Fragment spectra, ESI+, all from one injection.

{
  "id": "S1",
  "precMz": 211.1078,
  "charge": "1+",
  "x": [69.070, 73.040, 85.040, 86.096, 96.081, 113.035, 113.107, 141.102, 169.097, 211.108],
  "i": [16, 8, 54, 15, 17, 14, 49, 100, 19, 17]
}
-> The ion is C10H15N2O3+. Class: Carboxylic acids and derivatives. Confidence 0.94. Retention time: 198 s.
Annotated peaks: 211.108: C10H15N2O3+ (precursor); 169.097: C8H13N2O2+ (C2H2O lost); 141.102: C7H13N2O+ (C3H2O2 lost); 113.107: C6H13N2+ (C4H2O3 lost); 113.035: C4H5N2O2+ (C6H10O lost); 96.081: C6H10N+ (C4H5NO3 lost); 86.096: C5H12N+ (C5H3NO3 lost); 85.040: C3H5N2O+ (C7H10O2 lost); 73.040: C2H5N2O+ (C8H10O2 lost); 69.070: C5H9+ (C5H6N2O3 lost)

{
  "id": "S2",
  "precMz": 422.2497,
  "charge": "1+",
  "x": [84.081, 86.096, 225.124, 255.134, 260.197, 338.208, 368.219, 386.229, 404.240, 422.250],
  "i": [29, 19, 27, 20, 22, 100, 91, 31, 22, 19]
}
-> C18H36N3O8+; most likely C18H35N3O8 as [M+H]+. No structure assigned. Class: Carboxylic acids and derivatives. Confidence 0.91. Retention time: 200 s.
Annotated peaks: 422.250: C18H36N3O8+ (precursor); 404.240: C18H34N3O7+ (H2O lost); 386.229: C18H32N3O6+ (2 H2O lost); 368.219: C18H30N3O5+ (3 H2O lost); 338.208: C17H28N3O4+ (CH8O4 lost); 260.197: C12H26N3O3+ (C6H10O5 lost); 225.124: C11H17N2O3+ (C7H19NO5 lost); 86.096: C5H12N+; 84.081: C5H10N+

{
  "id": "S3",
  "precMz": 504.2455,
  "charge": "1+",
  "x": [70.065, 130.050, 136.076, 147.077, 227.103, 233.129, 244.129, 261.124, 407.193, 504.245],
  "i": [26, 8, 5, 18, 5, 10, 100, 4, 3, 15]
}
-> C24H34N5O7+; most likely C24H33N5O7 as [M+H]+. No structure assigned. Class: Polypeptides. Confidence 1.00. Retention time: 205 s.
Possible structures for C24H33N5O7 [M+H]+ (probability): 23% NC(=O)CCC(NC(=O)C1CCCN1C(=O)C(Cc1ccc(O)cc1)NC(=O)C1CCCN1)C(=O)O (in silico); 77% not listed
Annotated peaks: 504.245: C24H34N5O7+ (precursor); 261.124: C14H17N2O3+; 244.129: C10H18N3O4+; 233.129: C13H17N2O2+; 227.103: C10H15N2O4+; 147.077: C5H11N2O3+; 136.076: C8H10NO+; 130.050: C5H8NO3+; 70.065: C4H8N+

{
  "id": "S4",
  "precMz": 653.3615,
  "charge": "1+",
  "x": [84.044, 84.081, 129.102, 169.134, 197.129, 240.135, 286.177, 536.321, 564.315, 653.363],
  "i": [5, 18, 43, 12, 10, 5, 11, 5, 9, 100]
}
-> C29H49N8O9+; most likely C29H48N8O9 as [M+H]+. No structure assigned. Class: Polypeptides. Confidence 0.99. Retention time: 208 s.
Possible structures for C29H48N8O9 [M+H]+ (probability): 10% CC(NC(=O)C(NC(=O)C1CCCN1C(=O)C(CCCCN)NC(=O)C(CCC(N)=O)NC(=O)C1CCC(=O)N1)C(C)C)C(=O)O (in silico); 90% not listed
Annotated peaks: 653.363: C29H49N8O9+ (precursor); 240.135: C11H18N3O3+; 197.129: C10H17N2O2+; 169.134: C9H17N2O+; 129.102: C6H13N2O+; 84.081: C5H10N+; 84.044: C4H6NO+

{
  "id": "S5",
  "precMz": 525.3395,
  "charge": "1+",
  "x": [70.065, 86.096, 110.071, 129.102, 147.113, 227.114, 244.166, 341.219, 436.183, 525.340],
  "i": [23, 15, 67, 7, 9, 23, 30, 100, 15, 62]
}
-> C25H45N6O6+; most likely C25H44N6O6 as [M+H]+. No structure assigned. Class: Polypeptides. Confidence 1.00. Retention time: 214 s.
Annotated peaks: 525.340: C25H45N6O6+ (precursor); 341.219: C16H29N4O4+ (C9H16N2O2 lost); 244.166: C11H22N3O3+; 227.114: C9H15N4O3+; 147.113: C6H15N2O2+; 129.102: C6H13N2O+; 110.071: C5H8N3+; 86.096: C5H12N+; 70.065: C4H8N+

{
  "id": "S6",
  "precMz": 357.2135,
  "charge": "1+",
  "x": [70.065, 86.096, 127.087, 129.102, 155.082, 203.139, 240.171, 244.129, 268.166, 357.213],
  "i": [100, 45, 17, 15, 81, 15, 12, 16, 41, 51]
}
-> C16H29N4O5+; most likely C16H28N4O5 as [M+H]+. No structure assigned. Class: Polypeptides. Confidence 0.98. Retention time: 223 s.
Possible structures for C16H28N4O5 [M+H]+ (probability): 8% CCC(C)C(NC(=O)CNC(=O)C1CCCN1)C(=O)NC(C)C(=O)O (in silico); 3% CC(C)CC(NC(=O)CNC(=O)C1CCCN1)C(=O)NC(C)C(=O)O (in silico); 89% not listed
Annotated peaks: 357.213: C16H29N4O5+ (precursor); 268.166: C13H22N3O3+ (C3H7NO2 lost); 244.129: C10H18N3O4+ (C6H11NO lost); 240.171: C12H22N3O2+ (C4H7NO3 lost); 203.139: C9H19N2O3+ (C7H10N2O2 lost); 155.082: C7H11N2O2+; 129.102: C6H13N2O+; 127.087: C6H11N2O+; 86.096: C5H12N+; 70.065: C4H8N+

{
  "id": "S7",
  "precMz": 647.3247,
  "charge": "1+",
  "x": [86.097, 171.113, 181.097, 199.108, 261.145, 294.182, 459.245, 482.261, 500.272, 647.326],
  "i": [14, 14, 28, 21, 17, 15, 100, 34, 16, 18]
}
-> C27H47N6O12+; most likely C27H46N6O12 as [M+H]+. No structure assigned. Class: Polypeptides. Confidence 0.96. Retention time: 224 s.
Annotated peaks: 647.326: C27H47N6O12+ (precursor); 500.272: C22H38N5O8+ (C5H9NO4 lost); 482.261: C22H36N5O7+ (C5H11NO5 lost); 459.245: C20H35N4O8+ (C7H12N2O4 lost); 294.182: C15H24N3O3+; 199.108: C9H15N2O3+; 181.097: C9H13N2O2+; 171.113: C8H15N2O2+; 86.097: C5H12N+

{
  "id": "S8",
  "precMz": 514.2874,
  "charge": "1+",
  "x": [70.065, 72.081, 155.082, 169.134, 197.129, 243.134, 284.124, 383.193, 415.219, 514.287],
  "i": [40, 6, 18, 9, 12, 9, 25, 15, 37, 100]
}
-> C23H40N5O8+; most likely C23H39N5O8 as [M+H]+. No structure assigned. Confidence 0.97. Retention time: 228 s.
Possible structures for C23H39N5O8 [M+H]+ (probability): 9% CC(C)CC(NC(=O)C(CCC(=O)O)NC(=O)CNC(=O)C1CCCN1C(=O)C(N)C(C)C)C(=O)O (in silico); 4% CCC(C)C(NC(=O)C(CCC(=O)O)NC(=O)CNC(=O)C1CCCN1C(=O)C(N)C(C)C)C(=O)O (in silico); 87% not listed
Annotated peaks: 514.287: C23H40N5O8+ (precursor); 415.219: C18H31N4O7+ (C5H9NO lost); 383.193: C17H27N4O6+ (C6H13NO2 lost); 284.124: C12H18N3O5+; 243.134: C11H19N2O4+; 197.129: C10H17N2O2+; 169.134: C9H17N2O+; 155.082: C7H11N2O2+; 72.081: C4H10N+; 70.065: C4H8N+

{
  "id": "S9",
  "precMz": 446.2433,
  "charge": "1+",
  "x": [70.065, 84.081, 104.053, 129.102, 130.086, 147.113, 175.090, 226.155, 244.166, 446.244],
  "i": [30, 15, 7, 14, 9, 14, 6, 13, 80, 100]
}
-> C19H36N5O5S+; most likely C19H35N5O5S as [M+H]+. No structure assigned. Class: Polypeptides. Confidence 0.99. Retention time: 231 s.
Possible structures for C19H35N5O5S [M+H]+ (probability): 23% CSCCC(N)C(=O)NC(C)C(=O)N1CCCC1C(=O)NC(CCCCN)C(=O)O (in silico); 77% not listed
Annotated peaks: 446.244: C19H36N5O5S+ (precursor); 244.166: C11H22N3O3+; 226.155: C11H20N3O2+; 175.090: C7H15N2OS+; 147.113: C6H15N2O2+; 130.086: C6H12NO2+; 129.102: C6H13N2O+; 104.053: C4H10NS+; 84.081: C5H10N+; 70.065: C4H8N+

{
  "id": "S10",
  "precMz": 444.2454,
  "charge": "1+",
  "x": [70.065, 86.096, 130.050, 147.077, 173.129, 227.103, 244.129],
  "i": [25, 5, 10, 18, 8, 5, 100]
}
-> C19H34N5O7+; most likely C19H33N5O7 as [M+H]+. No structure assigned. Confidence 0.96. Retention time: 234 s.
Annotated peaks: 244.129: C10H18N3O4+; 227.103: C10H15N2O4+; 173.129: C8H17N2O2+; 147.077: C5H11N2O3+; 130.050: C5H8NO3+; 86.096: C5H12N+; 70.065: C4H8N+

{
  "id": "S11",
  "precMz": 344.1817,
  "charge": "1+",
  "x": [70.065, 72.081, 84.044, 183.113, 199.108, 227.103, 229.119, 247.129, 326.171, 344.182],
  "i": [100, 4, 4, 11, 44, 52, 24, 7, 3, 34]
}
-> The ion is C15H26N3O6+. Confidence 1.00. Retention time: 237 s.
Annotated peaks: 344.182: C15H26N3O6+ (precursor); 247.129: C10H19N2O5+ (C5H7NO lost); 229.119: C10H17N2O4+ (C5H9NO2 lost); 227.103: C10H15N2O4+ (C5H11NO2 lost); 199.108: C9H15N2O3+ (C6H11NO3 lost); 183.113: C9H15N2O2+ (C6H11NO4 lost); 84.044: C4H6NO+; 70.065: C4H8N+

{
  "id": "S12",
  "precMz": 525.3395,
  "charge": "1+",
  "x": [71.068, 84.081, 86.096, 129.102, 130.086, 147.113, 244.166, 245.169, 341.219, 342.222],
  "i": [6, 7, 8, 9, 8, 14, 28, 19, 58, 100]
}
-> C25H45N6O6+; most likely C25H44N6O6 as [M+H]+. No structure assigned. Class: Polypeptides. Confidence 0.97. Retention time: 258 s.
Possible structures for C25H44N6O6 [M+H]+ (probability): 10% CCC(C)C(NC(=O)C(C)N)C(=O)N1CCCC1C(=O)N1CCCC1C(=O)NC(CCCCN)C(=O)O (in silico); 5% CC(C)CC(NC(=O)C(C)N)C(=O)N1CCCC1C(=O)N1CCCC1C(=O)NC(CCCCN)C(=O)O (in silico); 85% not listed
Annotated peaks: 341.219: C16H29N4O4+ (C9H16N2O2 lost); 244.166: C11H22N3O3+; 147.113: C6H15N2O2+; 130.086: C6H12NO2+; 129.102: C6H13N2O+; 86.096: C5H12N+; 84.081: C5H10N+

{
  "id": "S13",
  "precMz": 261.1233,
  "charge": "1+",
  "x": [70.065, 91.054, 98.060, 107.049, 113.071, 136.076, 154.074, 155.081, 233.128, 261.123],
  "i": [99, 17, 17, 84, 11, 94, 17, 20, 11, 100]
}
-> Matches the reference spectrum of cyclo(tyrosyl-prolyl). Formula C14H16N2O3, ion [M+H]+, structure O=C1C(Cc2ccc(O)cc2)N=C(O)C2CCCN12. Retention time: 258 s.
Annotated peaks: 261.123: C14H17N2O3+ (precursor); 233.128: C13H17N2O2+ (CO lost); 155.081: C7H11N2O2+ from *C1N=C(O)C2CCCN2C1=O; 154.074: C7H10N2O2+•; 136.076: C8H10NO+ tyrosine immonium; 113.071: C5H9N2O+ (C9H8O2 lost); 107.049: C7H7O+ hydroxybenzyl; 98.060: C5H8NO+ (C9H9NO2 lost); 70.065: C4H8N+ pyrrolinium (proline/pyrrolidine immonium)

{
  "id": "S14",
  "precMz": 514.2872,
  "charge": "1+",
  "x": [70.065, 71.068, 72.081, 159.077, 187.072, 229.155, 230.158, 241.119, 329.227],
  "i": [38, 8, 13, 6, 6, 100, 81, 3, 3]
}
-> C23H40N5O8+; most likely C23H39N5O8 as [M+H]+. No structure assigned. Confidence 0.95. Retention time: 275 s.
Annotated peaks: 229.155: C11H21N2O3+; 187.072: C7H11N2O4+; 159.077: C6H11N2O3+; 72.081: C4H10N+; 70.065: C4H8N+

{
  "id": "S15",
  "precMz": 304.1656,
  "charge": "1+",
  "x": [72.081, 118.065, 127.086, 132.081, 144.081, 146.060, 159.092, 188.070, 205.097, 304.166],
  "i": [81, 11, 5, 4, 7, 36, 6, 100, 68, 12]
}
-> Level 3: C16H21N3O3 | [M+H]+ | Val-trp or isomer | C(=O)(O)C(Cc1c[nH]c2ccccc12)NC(=O)C(N)C(C)C. Retention time: 276 s.
Annotated peaks: 304.166: C16H22N3O3+ (precursor); 205.097: C11H13N2O2+ (C5H9NO lost); 188.070: C11H10NO2+ (C5H12N2O lost); 159.092: C10H11N2+ (C6H11NO3 lost); 146.060: C9H8NO+ (C7H14N2O2 lost); 144.081: C10H10N+ (C6H12N2O3 lost); 132.081: C9H10N+ (C7H12N2O3 lost); 127.086: C6H11N2O+ (C10H11NO2 lost); 72.081: C4H10N+

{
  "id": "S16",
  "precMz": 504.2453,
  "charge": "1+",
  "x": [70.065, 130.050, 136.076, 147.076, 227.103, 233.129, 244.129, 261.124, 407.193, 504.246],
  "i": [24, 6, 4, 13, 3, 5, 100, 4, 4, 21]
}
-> C24H34N5O7+; most likely C24H33N5O7 as [M+H]+. No structure assigned. Class: Polypeptides. Confidence 0.99. Retention time: 292 s.
Possible structures for C24H33N5O7 [M+H]+ (probability): 23% NC(=O)CCC(NC(=O)C1CCCN1C(=O)C(Cc1ccc(O)cc1)NC(=O)C1CCCN1)C(=O)O (in silico); 77% not listed
Annotated peaks: 504.246: C24H34N5O7+ (precursor); 407.193: C19H27N4O6+ (C5H7NO lost); 244.129: C10H18N3O4+; 233.129: C13H17N2O2+; 147.076: C5H11N2O3+; 130.050: C5H8NO3+; 70.065: C4H8N+

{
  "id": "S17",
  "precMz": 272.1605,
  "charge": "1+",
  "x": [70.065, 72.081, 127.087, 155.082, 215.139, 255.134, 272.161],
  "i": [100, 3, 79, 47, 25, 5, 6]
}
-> The ion is C12H22N3O4+. Class: Polypeptides. Confidence 1.00. Retention time: 295 s.
Annotated peaks: 272.161: C12H22N3O4+ (precursor); 255.134: C12H19N2O4+ (NH3 lost); 215.139: C10H19N2O3+ (C2H3NO lost); 155.082: C7H11N2O2+ (C5H11NO2 lost); 127.087: C6H11N2O+ (C6H11NO3 lost); 70.065: C4H8N+

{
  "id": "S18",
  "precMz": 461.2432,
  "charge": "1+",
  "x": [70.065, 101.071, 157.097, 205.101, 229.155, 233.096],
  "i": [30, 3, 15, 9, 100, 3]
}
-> The ion is C20H37N4O6S+. Class: Carboxylic acids and derivatives. Confidence 1.00. Retention time: 304 s.
Annotated peaks: 229.155: C11H21N2O3+; 157.097: C7H13N2O2+; 70.065: C4H8N+

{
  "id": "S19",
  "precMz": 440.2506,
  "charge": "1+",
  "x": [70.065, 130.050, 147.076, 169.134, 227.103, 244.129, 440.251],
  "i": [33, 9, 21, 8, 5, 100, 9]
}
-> C20H34N5O6+; most likely C20H33N5O6 as [M+H]+. No structure assigned. Confidence 1.00. Retention time: 361 s.
Possible structures for C20H33N5O6 [M+H]+ (probability): 22% CC(C)C(NC(=O)C1CCCN1)C(=O)N1CCCC1C(=O)NC(CCC(N)=O)C(=O)O (in silico); 78% not listed
Annotated peaks: 440.251: C20H34N5O6+ (precursor); 244.129: C10H18N3O4+ (C10H16N2O2 lost); 227.103: C10H15N2O4+; 169.134: C9H17N2O+; 147.076: C5H11N2O3+; 130.050: C5H8NO3+; 70.065: C4H8N+

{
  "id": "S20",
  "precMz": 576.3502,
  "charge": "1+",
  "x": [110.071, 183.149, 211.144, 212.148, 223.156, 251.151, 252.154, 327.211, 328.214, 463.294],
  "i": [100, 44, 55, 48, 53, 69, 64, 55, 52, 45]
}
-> C28H46N7O6+; most likely C28H45N7O6 as [M+H]+. No structure assigned. Class: Polypeptides. Confidence 1.00. Retention time: 363 s.
Possible structures for C28H45N7O6 [M+H]+ (probability): 7% CC(C)CC(NC(=O)C1CCCN1C(=O)C(CC(C)C)NC(=O)C(N)Cc1cnc[nH]1)C(=O)N1CCCC1C(=O)O; 3% CC(C)CC(N)C(=O)NC(Cc1cnc[nH]1)C(=O)N1CCCC1C(=O)NC(CC(C)C)C(=O)N1CCCC1C(=O)O (in silico); 90% not listed
Annotated peaks: 328.214: C18H26N5O+; 251.151: C12H19N4O2+; 223.156: C11H19N4O+; 211.144: C11H19N2O2+; 183.149: C10H19N2O+; 110.071: C5H8N3+

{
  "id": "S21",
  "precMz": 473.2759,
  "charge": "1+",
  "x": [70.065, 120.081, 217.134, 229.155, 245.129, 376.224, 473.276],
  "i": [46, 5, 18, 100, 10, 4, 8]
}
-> C25H37N4O5+; most likely C25H36N4O5 as [M+H]+. No structure assigned. Confidence 0.94. Retention time: 370 s.
Possible structures for C25H36N4O5 [M+H]+ (probability): 16% CCC(C)C(NC(=O)C1CCCN1C(=O)C(Cc1ccccc1)NC(=O)C1CCCN1)C(=O)O (in silico); 5% CC(C)CC(NC(=O)C1CCCN1C(=O)C(Cc1ccccc1)NC(=O)C1CCCN1)C(=O)O (in silico); 79% not listed
Annotated peaks: 473.276: C25H37N4O5+ (precursor); 245.129: C14H17N2O2+; 229.155: C11H21N2O3+; 217.134: C13H17N2O+; 120.081: C8H10N+; 70.065: C4H8N+

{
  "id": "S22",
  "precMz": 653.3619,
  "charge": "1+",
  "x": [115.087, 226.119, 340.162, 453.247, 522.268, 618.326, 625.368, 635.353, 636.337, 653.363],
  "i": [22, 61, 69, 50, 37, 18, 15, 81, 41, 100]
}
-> C29H49N8O9+; most likely C29H48N8O9 as [M+H]+. No structure assigned. Class: Carboxylic acids and derivatives. Confidence 1.00. Retention time: 389 s.
Annotated peaks: 653.363: C29H49N8O9+ (precursor); 636.337: C29H46N7O9+ (NH3 lost); 635.353: C29H47N8O8+ (H2O lost); 625.368: C28H49N8O8+ (CO lost); 340.162: C16H24N2O6+•; 226.119: C10H16N3O3+; 115.087: C5H11N2O+

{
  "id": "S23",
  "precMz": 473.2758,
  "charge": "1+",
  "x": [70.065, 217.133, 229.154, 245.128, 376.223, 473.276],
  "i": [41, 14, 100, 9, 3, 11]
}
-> C25H37N4O5+; most likely C25H36N4O5 as [M+H]+. No structure assigned. Class: Polypeptides. Confidence 0.94. Retention time: 393 s.
Possible structures for C25H36N4O5 [M+H]+ (probability): 16% CCC(C)C(NC(=O)C1CCCN1C(=O)C(Cc1ccccc1)NC(=O)C1CCCN1)C(=O)O (in silico); 5% CC(C)CC(NC(=O)C1CCCN1C(=O)C(Cc1ccccc1)NC(=O)C1CCCN1)C(=O)O (in silico); 79% not listed
Annotated peaks: 473.276: C25H37N4O5+ (precursor); 245.128: C14H17N2O2+; 229.154: C11H21N2O3+; 217.133: C13H17N2O+; 70.065: C4H8N+

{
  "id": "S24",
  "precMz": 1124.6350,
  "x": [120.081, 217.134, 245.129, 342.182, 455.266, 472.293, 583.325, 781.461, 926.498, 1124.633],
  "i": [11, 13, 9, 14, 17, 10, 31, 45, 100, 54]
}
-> Not annotated. Retention time: 414 s.

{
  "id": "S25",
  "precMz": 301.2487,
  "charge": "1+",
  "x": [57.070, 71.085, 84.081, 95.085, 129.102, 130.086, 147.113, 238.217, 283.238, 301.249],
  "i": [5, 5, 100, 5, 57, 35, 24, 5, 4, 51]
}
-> Neutral formula C16H32N2O3 ([M+H]+); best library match Lys-C10:0, SMILES CCCCCCCCCC(=O)NC(CCCCN)C(=O)O. The isomer C10:0 N-Acyl Lysine (CCCCCCCCCC(=O)NCCCCC(N)C(=O)O) fits about as well. Retention time: 463 s.
Annotated peaks: 301.249: C16H33N2O3+ (precursor); 283.238: C16H31N2O2+ (H2O lost); 238.217: C15H28NO+ (CH5NO2 lost); 147.113: C6H15N2O2+ (C10H18O lost); 130.086: C6H12NO2+ (C10H21NO lost); 129.102: C6H13N2O+ (C10H20O2 lost); 95.085: C7H11+; 84.081: C5H10N+; 71.085: C5H11+; 57.070: C4H9+

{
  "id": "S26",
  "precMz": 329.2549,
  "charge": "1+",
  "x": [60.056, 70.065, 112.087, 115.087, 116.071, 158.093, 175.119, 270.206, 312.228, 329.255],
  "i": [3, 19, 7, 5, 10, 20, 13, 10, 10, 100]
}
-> [M+H]+ of C10:0 N-Acyl Arginine (C16H32N4O3); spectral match. CCCCCCCCCC(=O)NC(CCCN=C(N)N)C(=O)O. Retention time: 469 s.
Annotated peaks: 329.255: C16H33N4O3+ (precursor); 312.228: C16H30N3O3+ (NH3 lost); 270.206: C15H28NO3+ from *CCCC(NC(=O)CCCCCCCCC)C(=O)O; 175.119: C6H15N4O2+ from *NC(CCCN=C(N)N)C(=O)O; 158.093: C6H12N3O2+ from *C(CCCN=C(N)N)C(=O)O; 116.071: C5H10NO2+; 115.087: C5H11N2O+; 112.087: C5H10N3+; 70.065: C4H8N+

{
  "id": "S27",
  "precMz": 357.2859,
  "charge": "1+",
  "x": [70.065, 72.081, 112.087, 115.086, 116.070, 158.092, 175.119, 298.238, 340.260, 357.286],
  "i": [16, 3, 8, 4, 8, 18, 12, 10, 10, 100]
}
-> C18H36N4O3, seen as [M+H]+. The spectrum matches Arg-C12:0, CCCCCCCCCCCC(=O)NC(CCCNC(=N)N)C(=O)O (MSI level 2). Chain isomers are possible. Belongs to Carboxylic acids and derivatives. Retention time: 529 s.
Annotated peaks: 357.286: C18H37N4O3+ (precursor); 340.260: C18H34N3O3+ (NH3 lost); 298.238: C17H32NO3+ (CH5N3 lost); 175.119: C6H15N4O2+ (C12H22O lost); 158.092: C6H12N3O2+ (C12H25NO lost); 116.070: C5H10NO2+; 115.086: C5H11N2O+; 112.087: C5H10N3+; 72.081: C4H10N+; 70.065: C4H8N+

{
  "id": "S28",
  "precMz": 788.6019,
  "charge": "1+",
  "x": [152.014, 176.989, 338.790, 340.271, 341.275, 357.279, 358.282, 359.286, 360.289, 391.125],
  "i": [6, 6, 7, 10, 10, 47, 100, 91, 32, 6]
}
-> Unknown. Retention time: 540 s.

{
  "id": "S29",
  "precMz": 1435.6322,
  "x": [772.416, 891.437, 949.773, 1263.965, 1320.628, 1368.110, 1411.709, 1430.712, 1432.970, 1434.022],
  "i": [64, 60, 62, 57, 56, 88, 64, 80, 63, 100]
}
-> Not annotated. Retention time: 555 s.

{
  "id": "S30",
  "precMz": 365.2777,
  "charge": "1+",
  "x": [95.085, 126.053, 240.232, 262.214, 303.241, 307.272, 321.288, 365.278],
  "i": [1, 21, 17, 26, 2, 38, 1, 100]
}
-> [M+Na]+ of C19H38N2O3: Lauramidopropyl betaine, CCCCCCCCCCCC(=O)NCCC[N+](C)(C)CC(=O)[O-], or an isomer much like it. Confidence 0.94. Retention time: 556 s.
Possible structures for C19H38N2O3 [M+Na]+ (probability): 94% Lauramidopropyl betaine, CCCCCCCCCCCC(=O)NCCC[N+](C)(C)CC(=O)[O-]; 6% not listed
Annotated peaks: 365.278: C19H38N2NaO3+ (precursor); 307.272: C17H36N2NaO+ (C2H2O2 lost); 303.241: C17H32N2NaO+ (C2H6O2 lost); 262.214: C15H29NNaO+ (C4H9NO2 lost); 240.232: C15H30NO+ (C4H8NNaO2 lost); 126.053: C4H9NNaO2+

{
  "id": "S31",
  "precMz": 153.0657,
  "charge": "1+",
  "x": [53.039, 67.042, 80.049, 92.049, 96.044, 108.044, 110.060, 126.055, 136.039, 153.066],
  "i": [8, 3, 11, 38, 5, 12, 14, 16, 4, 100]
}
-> [M+H]+ of C7H8N2O2: N1-Methyl-2-pyridone-5-carboxamide, Cn1cc(C(N)=O)ccc1=O, or an isomer much like it. Confidence 0.95. Retention time: 590 s.
Possible structures for C7H8N2O2 [M+H]+ (probability): 47% N1-Methyl-2-pyridone-5-carboxamide, Cn1cc(C(N)=O)ccc1=O; 53% not listed
Annotated peaks: 153.066: C7H9N2O2+ (precursor); 136.039: C7H6NO2+ (NH3 lost); 126.055: C6H8NO2+ (HCN lost); 110.060: C6H8NO+ (HNCO lost); 108.044: C6H6NO+ (CH3NO lost); 96.044: C5H6NO+ (C2H3NO lost); 92.049: C6H6N+ (CH3NO2 lost); 80.049: C5H6N+ (C2H3NO2 lost); 53.039: C4H5+ (C3H4N2O2 lost)

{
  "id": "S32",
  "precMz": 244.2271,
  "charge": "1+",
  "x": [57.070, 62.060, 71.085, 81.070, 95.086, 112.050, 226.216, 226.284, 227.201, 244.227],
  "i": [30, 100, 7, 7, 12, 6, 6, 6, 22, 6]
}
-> N-lauroylethanolamine, C14H29NO2, [M+H]+, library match (level 2). SMILES CCCCCCCCCCCC(=O)NCCO Branching and double-bond position are not determined by this spectrum. (Organic nitrogen compounds / Organonitrogen compounds). Retention time: 623 s.
Annotated peaks: 244.227: C14H30NO2+ (precursor); 227.201: C14H27O2+ (NH3 lost); 226.216: C14H28NO+ (H2O lost); 95.086: C7H11+ (C7H19NO2 lost); 81.070: C6H9+ (C8H21NO2 lost); 71.085: C5H11+ (C9H19NO2 lost); 62.060: C2H8NO+ (C12H22O lost); 57.070: C4H9+ (C10H21NO2 lost)

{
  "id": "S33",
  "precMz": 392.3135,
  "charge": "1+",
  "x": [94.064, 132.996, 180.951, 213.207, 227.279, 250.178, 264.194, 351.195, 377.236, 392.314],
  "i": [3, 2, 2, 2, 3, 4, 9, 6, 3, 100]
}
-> Unassigned. Retention time: 683 s.

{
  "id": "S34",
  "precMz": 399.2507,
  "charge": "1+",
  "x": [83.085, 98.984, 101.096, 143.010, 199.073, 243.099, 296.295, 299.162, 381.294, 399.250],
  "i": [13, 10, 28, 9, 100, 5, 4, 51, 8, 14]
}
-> Level 2: Tri(butoxyethyl)phosphate | C18H39O7P | [M+H]+ | CCCCOCCOP(=O)(OCCOCCCC)OCCOCCCC. Retention time: 686 s.
Annotated peaks: 399.250: C18H40O7P+ (precursor); 299.162: C12H28O6P+ from *OP(=O)(OCCOCCCC)OCCOCCCC; 243.099: C8H20O6P+ (C10H20O lost); 199.073: C6H16O5P+; 143.010: C2H8O5P+; 101.096: C6H13O+ from *CCOCCCC; 98.984: H4O4P+; 83.085: C6H11+

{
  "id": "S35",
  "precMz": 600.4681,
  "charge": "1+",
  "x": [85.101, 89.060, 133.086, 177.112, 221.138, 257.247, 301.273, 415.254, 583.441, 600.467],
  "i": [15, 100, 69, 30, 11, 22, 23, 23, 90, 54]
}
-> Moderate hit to Polidocanol, CCCCCCCCCCCCOCCOCCOCCOCCOCCOCCOCCOCCOCCO; C30H62O10 as [M+NH4]+. The formula is firmer than the structure. The spectrum does not place double bonds or branches. Retention time: 686 s.
Annotated peaks: 600.467: C30H66NO10+ (precursor); 583.441: C30H63O10+ (NH3 lost); 301.273: C18H37O3+; 257.247: C16H33O2+; 177.112: C8H17O4+; 133.086: C6H13O3+; 89.060: C4H9O2+; 85.101: C6H13+

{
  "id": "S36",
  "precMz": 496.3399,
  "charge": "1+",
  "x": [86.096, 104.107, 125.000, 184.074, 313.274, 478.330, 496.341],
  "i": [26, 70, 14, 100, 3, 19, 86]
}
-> [M+H]+ of LPC 16:0, C24H50NO7P (rule-based lipid annotation). The spectrum gives chain length, not branching or attachment site. Retention time: 687 s.
Annotated peaks: 496.341: C24H51NO7P+ (precursor); 478.330: C24H49NO6P+ (H2O lost); 184.074: C5H15NO4P+; 125.000: C2H6O4P+; 104.107: C5H14NO+; 86.096: C5H12N+

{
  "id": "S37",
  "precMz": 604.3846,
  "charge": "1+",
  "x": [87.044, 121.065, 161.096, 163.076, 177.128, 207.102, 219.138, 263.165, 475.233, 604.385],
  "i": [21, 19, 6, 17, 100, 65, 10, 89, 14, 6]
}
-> [M+NH4]+ of C34H50O8: Cc1cc(CCC(=O)OCCOCCOCCOC(=O)CCc2cc(C)c(O)c(C(C)(C)C)c2)cc(C(C)(C)C)c1O, or an isomer much like it. Class: Benzene and substituted derivatives. Confidence 0.93. Retention time: 719 s.
Possible structures for C34H50O8 [M+NH4]+ (probability): 45% Cc1cc(CCC(=O)OCCOCCOCCOC(=O)CCc2cc(C)c(O)c(C(C)(C)C)c2)cc(C(C)(C)C)c1O; 55% not listed
Annotated peaks: 604.385: C34H54NO8+ (precursor); 475.233: C26H35O8+ (C8H19N lost); 263.165: C16H23O3+; 219.138: C14H19O2+; 207.102: C12H15O3+; 177.128: C12H17O+; 163.076: C10H11O2+; 161.096: C11H13O+; 121.065: C8H9O+; 87.044: C4H7O2+

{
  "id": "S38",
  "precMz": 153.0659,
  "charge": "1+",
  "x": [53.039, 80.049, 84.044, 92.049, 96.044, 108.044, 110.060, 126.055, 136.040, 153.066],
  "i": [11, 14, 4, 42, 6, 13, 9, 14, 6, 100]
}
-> Level 3: C7H8N2O2 | [M+H]+ | c1c(C(=N)O)c(=O)ccn1C or isomer. Retention time: 740 s.
Annotated peaks: 153.066: C7H9N2O2+ (precursor); 136.040: C7H6NO2+ (NH3 lost); 108.044: C6H6NO+ (CH3NO lost); 92.049: C6H6N+ (CH3NO2 lost); 84.044: C4H6NO+ (C3H3NO lost); 80.049: C5H6N+ (C2H3NO2 lost); 53.039: C4H5+ (C3H4N2O2 lost)

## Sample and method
Source: Bifidobacterium longum
Acquired on: Orbitrap Fusion Lumos
Study design: Bifidobacterium longum was grown for 8 hours with or without a bile salt hydrolase inhibitor (GR-7) and with cholic acid and deoxycholic acid. The study examines how inhibiting bile salt hydrolase changes the metabolome, with media and blank controls.
Preparation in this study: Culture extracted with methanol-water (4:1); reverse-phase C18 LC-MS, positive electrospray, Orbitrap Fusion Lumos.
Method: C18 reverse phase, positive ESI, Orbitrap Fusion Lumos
Material: culture
Treatment: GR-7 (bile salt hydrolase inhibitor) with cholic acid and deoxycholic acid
Extract: methanol-water (4:1)
Time: 8 hours
Title: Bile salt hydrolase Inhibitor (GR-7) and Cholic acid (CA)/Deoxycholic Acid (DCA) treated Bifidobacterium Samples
